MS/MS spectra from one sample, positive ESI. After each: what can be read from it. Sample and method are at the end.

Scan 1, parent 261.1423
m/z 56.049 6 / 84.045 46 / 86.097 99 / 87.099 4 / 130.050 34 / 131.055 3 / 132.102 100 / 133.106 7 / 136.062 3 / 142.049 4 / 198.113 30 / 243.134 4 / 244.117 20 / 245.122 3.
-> C11H20N2O5, seen as [M+H]+. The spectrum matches gamma-Glutamylleucine, CC(C)CC(NC(=O)CCC(N)C(=O)O)C(=O)O (MSI level 2). Isomers are not excluded. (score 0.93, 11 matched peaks). RT 3.4 min.
Assigned peaks: 244.117 = C11H18NO5+ loss of NH3; 243.134 = C11H19N2O4+ loss of H2O; 198.113 = C10H16NO3+ loss of CH5NO2; 142.049 = C6H8NO3+; 132.102 = C6H14NO2+; 130.050 = C5H8NO3+; 86.097 = C5H12N+; 84.045 = C4H6NO+; 56.049 = C3H6N+

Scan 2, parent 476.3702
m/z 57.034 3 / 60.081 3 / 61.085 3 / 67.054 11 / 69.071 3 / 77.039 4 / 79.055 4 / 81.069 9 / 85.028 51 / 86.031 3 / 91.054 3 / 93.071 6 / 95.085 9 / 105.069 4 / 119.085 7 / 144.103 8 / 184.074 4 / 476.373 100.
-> The ion is C29H50NO4+. Class: Fatty Acyls. Estimated probability 1.00. RT 8.5 min.
Assigned peaks: 476.373 = precursor; 119.085 = C9H11+; 105.069 = C8H9+; 95.085 = C7H11+; 93.071 = C7H9+; 91.054 = C7H7+; 85.028 = C4H5O2+; 81.069 = C6H9+; 79.055 = C6H7+; 77.039 = C6H5+; 69.071 = C5H9+; 67.054 = C5H7+; 60.081 = C3H10N+; 57.034 = C3H5O+

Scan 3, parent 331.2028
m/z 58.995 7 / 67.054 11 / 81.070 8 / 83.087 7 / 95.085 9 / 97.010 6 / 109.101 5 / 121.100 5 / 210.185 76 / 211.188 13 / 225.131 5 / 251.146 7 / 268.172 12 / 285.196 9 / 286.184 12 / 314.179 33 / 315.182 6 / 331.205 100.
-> The ion is C16H31N2O3S+. Class: Carboxylic acids and derivatives. Estimated probability 0.96. RT 5.3 min.
Assigned peaks: 331.205 = precursor; 314.179 = C16H28NO3S+ loss of NH3; 286.184 = C15H28NO2S+ loss of CH3NO; 268.172 = C15H26NOS+ loss of CH5NO2; 251.146 = C15H23OS+ loss of CH8N2O2; 225.131 = C13H21OS+; 210.185 = C13H24NO+; 109.101 = C8H13+; 97.010 = C5H5S+; 95.085 = C7H11+; 81.070 = C6H9+; 67.054 = C5H7+; 58.995 = C2H3S+

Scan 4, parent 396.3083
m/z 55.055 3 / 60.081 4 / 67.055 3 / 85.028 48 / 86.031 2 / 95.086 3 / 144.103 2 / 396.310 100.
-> The ion is C23H42NO4+. Class: Fatty Acyls. Estimated probability 1.00. RT 7.5 min.
Assigned peaks: 396.310 = precursor; 144.103 = C7H14NO2+; 95.086 = C7H11+; 85.028 = C4H5O2+; 67.055 = C5H7+; 60.081 = C3H10N+; 55.055 = C4H7+

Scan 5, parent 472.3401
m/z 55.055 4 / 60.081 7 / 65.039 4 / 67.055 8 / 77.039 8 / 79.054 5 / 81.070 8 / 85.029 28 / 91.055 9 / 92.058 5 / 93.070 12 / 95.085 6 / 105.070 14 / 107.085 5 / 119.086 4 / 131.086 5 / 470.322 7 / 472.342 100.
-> The ion is C29H46NO4+. Class: Fatty Acyls. Estimated probability 1.00. RT 8.0 min.
Assigned peaks: 472.342 = precursor; 131.086 = C10H11+; 119.086 = C9H11+; 107.085 = C8H11+; 105.070 = C8H9+; 95.085 = C7H11+; 93.070 = C7H9+; 91.055 = C7H7+; 85.029 = C4H5O2+; 81.070 = C6H9+; 79.054 = C6H7+; 77.039 = C6H5+; 67.055 = C5H7+; 65.039 = C5H5+; 60.081 = C3H10N+; 55.055 = C4H7+

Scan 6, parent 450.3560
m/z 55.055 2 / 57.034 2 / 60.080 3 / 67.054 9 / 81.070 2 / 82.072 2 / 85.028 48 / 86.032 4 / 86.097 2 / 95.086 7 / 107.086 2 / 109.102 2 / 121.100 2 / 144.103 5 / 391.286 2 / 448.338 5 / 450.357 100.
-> Level 3: CAR 20:3 | C27H47NO4 | [M+H]+. The chain is known only by its carbons and double bonds. RT 8.3 min.
Assigned peaks: 450.357 = precursor; 391.286 = C24H39O4+ loss of C3H9N; 144.103 = C7H14NO2+; 109.102 = C8H13+; 107.086 = C8H11+; 95.086 = C7H11+; 86.097 = C5H12N+; 85.028 = C4H5O2+; 81.070 = C6H9+; 67.054 = C5H7+; 60.080 = C3H10N+; 57.034 = C3H5O+

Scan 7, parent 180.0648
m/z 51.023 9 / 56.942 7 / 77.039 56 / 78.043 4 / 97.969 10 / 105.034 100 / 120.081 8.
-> The ion is C9H10NO3+. Class: Benzene and substituted derivatives. Estimated probability 1.00. RT 3.6 min.
Assigned peaks: 105.034 = C7H5O+ loss of C2H5NO2; 77.039 = C6H5+; 51.023 = C4H3+

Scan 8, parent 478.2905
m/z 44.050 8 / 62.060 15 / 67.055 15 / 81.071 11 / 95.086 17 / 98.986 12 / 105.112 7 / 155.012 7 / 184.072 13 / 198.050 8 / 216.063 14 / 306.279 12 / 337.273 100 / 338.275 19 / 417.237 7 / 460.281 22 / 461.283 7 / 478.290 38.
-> The ion is C23H45NO7P+. Class: Glycerophospholipids. Estimated probability 0.99. RT 8.4 min.
Assigned peaks: 478.290 = precursor; 460.281 = C23H43NO6P+ loss of H2O; 337.273 = C21H37O3+; 306.279 = C20H36NO+; 216.063 = C5H15NO6P+; 95.086 = C7H11+; 81.071 = C6H9+; 67.055 = C5H7+; 62.060 = C2H8NO+; 44.050 = C2H6N+

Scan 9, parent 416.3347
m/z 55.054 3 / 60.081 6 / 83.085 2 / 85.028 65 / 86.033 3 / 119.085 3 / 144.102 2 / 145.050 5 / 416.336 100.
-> acylcarnitine; CAR 16:0;O; C23H45NO5; [M+H]+. The places of the oxygens and of any double bond are not determined. RT 7.7 min.
Assigned peaks: 416.336 = precursor; 145.050 = C6H9O4+; 119.085 = C9H11+; 85.028 = C4H5O2+; 60.081 = C3H10N+; 55.054 = C4H7+

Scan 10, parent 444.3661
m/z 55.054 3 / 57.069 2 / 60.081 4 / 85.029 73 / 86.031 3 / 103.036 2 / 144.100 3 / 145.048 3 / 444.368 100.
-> Lipid: CAR 18:0;O (C25H49NO5, [M+H]+). RT 8.3 min.
Assigned peaks: 444.368 = precursor; 85.029 = C4H5O2+; 60.081 = C3H10N+

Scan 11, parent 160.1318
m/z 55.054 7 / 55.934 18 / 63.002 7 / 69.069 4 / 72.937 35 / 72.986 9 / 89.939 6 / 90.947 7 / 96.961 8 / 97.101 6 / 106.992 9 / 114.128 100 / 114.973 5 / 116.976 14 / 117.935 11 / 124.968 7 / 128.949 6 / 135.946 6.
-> The ion is C8H18NO2+. Estimated probability 0.99. RT 3.9 min.
Assigned peaks: 114.128 = C7H16N+ loss of CH2O2; 97.101 = C7H13+ loss of CH5NO2; 69.069 = C5H9+ loss of C3H9NO2; 55.054 = C4H7+

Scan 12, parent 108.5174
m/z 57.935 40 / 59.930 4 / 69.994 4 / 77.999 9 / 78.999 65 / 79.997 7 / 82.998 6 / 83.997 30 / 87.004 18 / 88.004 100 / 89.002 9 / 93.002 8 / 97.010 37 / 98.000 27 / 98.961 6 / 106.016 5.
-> Not annotated. RT 7.9 min.

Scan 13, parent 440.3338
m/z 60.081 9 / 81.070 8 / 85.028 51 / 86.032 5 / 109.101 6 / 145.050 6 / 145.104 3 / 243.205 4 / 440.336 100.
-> acylcarnitine; CAR 18:2;O; C25H45NO5; [M+H]+. The places of the oxygens and of any double bond are not determined. RT 7.5 min.
Assigned peaks: 440.336 = precursor; 145.050 = C6H9O4+; 109.101 = C8H13+; 85.028 = C4H5O2+; 81.070 = C6H9+; 60.081 = C3H10N+

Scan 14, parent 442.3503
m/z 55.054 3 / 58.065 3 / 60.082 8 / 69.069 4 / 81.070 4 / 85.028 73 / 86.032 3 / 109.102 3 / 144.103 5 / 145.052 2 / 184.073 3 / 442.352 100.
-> Fragments are those of a acylcarnitine. Mass fits CAR 18:1;O, C25H47NO5, as [M+H]+. Only the carbons, unsaturation and extra oxygens of the chain are known. RT 7.9 min.
Assigned peaks: 442.352 = precursor; 85.028 = C4H5O2+; 81.070 = C6H9+; 69.069 = C5H9+; 60.082 = C3H10N+

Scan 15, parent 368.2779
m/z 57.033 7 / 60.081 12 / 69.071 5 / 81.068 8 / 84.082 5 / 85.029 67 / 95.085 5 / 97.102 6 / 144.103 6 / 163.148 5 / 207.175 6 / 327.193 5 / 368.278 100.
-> The ion is C21H38NO4+. Class: Fatty Acyls. Estimated probability 1.00. RT 7.0 min.
Assigned peaks: 368.278 = precursor; 163.148 = C12H19+; 97.102 = C7H13+; 95.085 = C7H11+; 85.029 = C4H5O2+; 60.081 = C3H10N+; 57.033 = C3H5O+

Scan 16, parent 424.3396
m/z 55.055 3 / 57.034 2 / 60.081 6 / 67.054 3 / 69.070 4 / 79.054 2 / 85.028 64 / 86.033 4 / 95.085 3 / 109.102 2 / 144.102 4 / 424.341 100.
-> The ion is C25H46NO4+. Class: Fatty Acyls. Estimated probability 1.00. RT 8.1 min.
Assigned peaks: 424.341 = precursor; 144.102 = C7H14NO2+; 95.085 = C7H11+; 85.028 = C4H5O2+; 69.070 = C5H9+; 67.054 = C5H7+; 60.081 = C3H10N+; 55.055 = C4H7+

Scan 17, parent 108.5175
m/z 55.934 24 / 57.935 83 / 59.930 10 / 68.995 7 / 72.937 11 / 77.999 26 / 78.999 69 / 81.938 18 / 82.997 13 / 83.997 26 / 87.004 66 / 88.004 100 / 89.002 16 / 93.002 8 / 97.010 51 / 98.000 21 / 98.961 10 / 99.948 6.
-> Unknown. RT 6.9 min.

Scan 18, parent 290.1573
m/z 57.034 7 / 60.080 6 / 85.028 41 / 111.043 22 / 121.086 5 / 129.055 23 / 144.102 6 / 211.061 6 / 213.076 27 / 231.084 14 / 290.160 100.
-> CAR 6:1;O2, C13H23NO6, [M+H]+ (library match). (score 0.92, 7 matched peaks). RT 1.8 min.
Assigned peaks: 290.160 = precursor; 213.076 = C10H13O5+ loss of C3H11NO; 144.102 = C7H14NO2+; 129.055 = C6H9O3+; 111.043 = C6H7O2+; 85.028 = C4H5O2+

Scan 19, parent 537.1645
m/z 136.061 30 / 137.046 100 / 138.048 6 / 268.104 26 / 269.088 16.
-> The ion is C20H25N8O10+. Class: Purine nucleosides. Estimated probability 0.91. RT 1.3 min.
Assigned peaks: 268.104 = C10H14N5O4+; 137.046 = C5H5N4O+; 136.061 = C5H6N5+
Ranked candidates for C10H12N4O5 [2M+H]+: Inosine, O=c1nc[nH]c2c1ncn2C1OC(CO)C(O)C1O: 0.30; not listed: 0.70

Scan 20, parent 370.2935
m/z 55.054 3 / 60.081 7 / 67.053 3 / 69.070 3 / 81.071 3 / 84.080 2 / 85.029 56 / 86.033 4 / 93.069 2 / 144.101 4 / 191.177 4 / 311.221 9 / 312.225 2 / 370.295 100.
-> [M+H]+ of CAR 14:1, C21H39NO4 (rule-based lipid annotation). RT 7.3 min.
Assigned peaks: 370.295 = precursor; 311.221 = C18H31O4+ loss of C3H9N; 85.029 = C4H5O2+; 84.080 = C5H10N+; 81.071 = C6H9+; 69.070 = C5H9+; 67.053 = C5H7+; 60.081 = C3H10N+; 55.054 = C4H7+

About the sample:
Organism or sample type: Mus musculus
MS platform: impact II
Preparation in this study: 10 mg tissue extracted with acetonitrile:methanol:water 2:2:1, dried, resuspended in acetonitrile-water 1:1; RP C18 UHPLC (BEH C18) on Bruker Impact II QTOF, positive mode.
Run details: method: reversed-phase C18, positive mode, Impact II QTOF; material: kidney
Title: Analysis of dietary 13C6 isotope tracing through untargeted metabolomics - Reversephasepositive part
Accession: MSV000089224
